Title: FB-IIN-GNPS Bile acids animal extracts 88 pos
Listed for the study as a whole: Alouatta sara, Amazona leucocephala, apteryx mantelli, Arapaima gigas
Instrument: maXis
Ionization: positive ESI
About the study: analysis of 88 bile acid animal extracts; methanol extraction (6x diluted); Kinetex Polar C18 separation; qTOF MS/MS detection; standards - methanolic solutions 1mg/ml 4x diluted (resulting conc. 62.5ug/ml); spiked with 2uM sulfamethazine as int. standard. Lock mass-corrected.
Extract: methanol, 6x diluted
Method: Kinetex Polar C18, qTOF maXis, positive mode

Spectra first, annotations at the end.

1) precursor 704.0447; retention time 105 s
strong (>30%): 644.010 [C18H18ClF3NO19+ (loss of CH4N2O)]
medium (5-30%): 685.965 646.031 [C17H21ClF2N2O20+•] 645.015 602.030
weak (<5%): 603.029 [C16H19ClF3N2O17+ (loss of C3H3NO3)] 582.024 528.687
2) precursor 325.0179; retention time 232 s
strong (>30%): 267.980 265.981 [C11H9BrNO2+ (loss of C2H5NO)] 238.999 237.002 [C10H10BrN2+ (loss of C3H4O3)] 225.969 223.970 [C9H7BrNO+ (loss of C4H7NO2)] 187.063 [C11H9NO2+•] 158.083 [C10H10N2+•]
medium (5-30%): 281.012 279.012 [C12H12BrN2O+ (loss of CH2O2)] 268.980 [C11H10BrO3+ (loss of C2H4N2)] 266.983 249.972 248.985 247.971 246.987 238.004 224.972 211.989 209.978 [C8H7BrN2+•] 207.976 [C9H7BrN+ (loss of C4H7NO3)] 200.093 188.064 169.053 159.089 143.072 [C10H9N+•] 131.073 [C9H9N+•] 130.064 [C9H8N+ (loss of C4H6BrNO3)] 117.057
weak (<5%): 235.990 [C7H11BrNO3+ (loss of C6H3N)] 221.979 170.056 159.066
3) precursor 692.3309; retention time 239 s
strong (>30%): 602.025 540.008 463.272 [C23H43O7S+] 462.268 337.253 [C24H33O+]
medium (5-30%): 650.504 638.988 623.018 622.026 603.018 562.025 541.016 519.994 481.278 480.272 478.989 477.989 464.269 428.514 352.162 338.270 [C20H36NO3+] 320.252 319.242 [C24H31+] 309.255 295.243 288.948 [C5H5O12S+] 286.971 227.146 [C13H23OS+] 214.167 208.066 199.146 187.145 183.120 [C11H19S+] 159.113 126.023
weak (<5%): 582.017
4) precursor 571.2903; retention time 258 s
strong (>30%): 492.337 491.334 [C27H48NaO6+ (loss of SO3)]
medium (5-30%): 493.341 474.327 473.323 [C27H46NaO5+ (loss of H2O4S)] 415.319
5) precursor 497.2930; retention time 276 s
strong (>30%): 399.326 [C27H43O2+ (loss of H2O4S)] 381.314 271.205 [C19H27O+] 253.196
medium (5-30%): 464.284 417.334 [C27H45O3+ (loss of SO3)] 400.328 382.319 363.301 299.238 297.258 [C22H33+] 281.229 [C18H33S+] 273.220 [C19H29O+] 272.206 255.210 [C19H27+] 254.196 227.176 215.179 [C16H23+] 213.162 [C16H21+] 211.149 [C16H19+] 201.166 [C12H25S+] 199.148 [C15H19+] 189.164 [C14H21+] 187.147 [C14H19+] 175.149 173.133 161.131 [C12H17+] 159.116 [C12H15+] 157.103 [C9H17S+] 149.132 [C11H17+] 147.117 [C11H15+] 145.102 126.022 121.102 [C9H13+] 109.102 [C8H13+] 107.086

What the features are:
1 (704.0447): Best formula C19H21ClF3N3O20 as [M+H]+; not identified further.
2 (325.0179): Ion C13H14BrN2O3+, likely [M+H]+ of C13H13BrN2O3; structure open. Likely class: Carboxylic acids and derivatives. (p = 0.99).
Structure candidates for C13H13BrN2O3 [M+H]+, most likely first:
2-acetamido-3-(6-bromo-1H-indol-3-yl)propanoic acid, CC(=O)NC(Cc1c[nH]c2cc(Br)ccc12)C(=O)O: 0.07
2-acetamido-3-(4-bromo-1H-indol-3-yl)propanoic acid, CC(=O)NC(Cc1c[nH]c2cccc(Br)c12)C(=O)O: 0.04
2-acetamido-3-(5-bromo-1H-indol-3-yl)propanoic acid, CC(=O)NC(Cc1c[nH]c2ccc(Br)cc12)C(=O)O (in silico): 0.03
none of these: 0.86
3 (692.3309): Ion C32H54NO13S+, likely [M+H]+ of C32H53NO13S; structure open. Likely class: Steroids and steroid derivatives.
Structure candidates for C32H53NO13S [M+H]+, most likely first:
CC(CCC(=O)NCCS(=O)(=O)O)C1CCC2C3C(O)CC4CC(OC5OC(C(=O)O)C(O)C(O)C5O)CCC4(C)C3CC(O)C12C (in silico): 0.12
none of these: 0.88
4 (571.2903): Ion C27H48NaO9S+, likely [M+Na]+ of C27H48O9S; structure open. Likely class: Steroids and steroid derivatives.
Structure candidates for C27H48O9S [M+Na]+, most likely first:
5beta-scymnol sulfate, CC(CCC(O)C(CO)COS(=O)(=O)O)C1CCC2C3C(O)CC4CC(O)CCC4(C)C3CC(O)C12C: 0.30
none of these: 0.70
5 (497.2930): Ion formula C27H45O6S+; adduct and structure open. This ion alone may not settle the call. (p = 0.96)
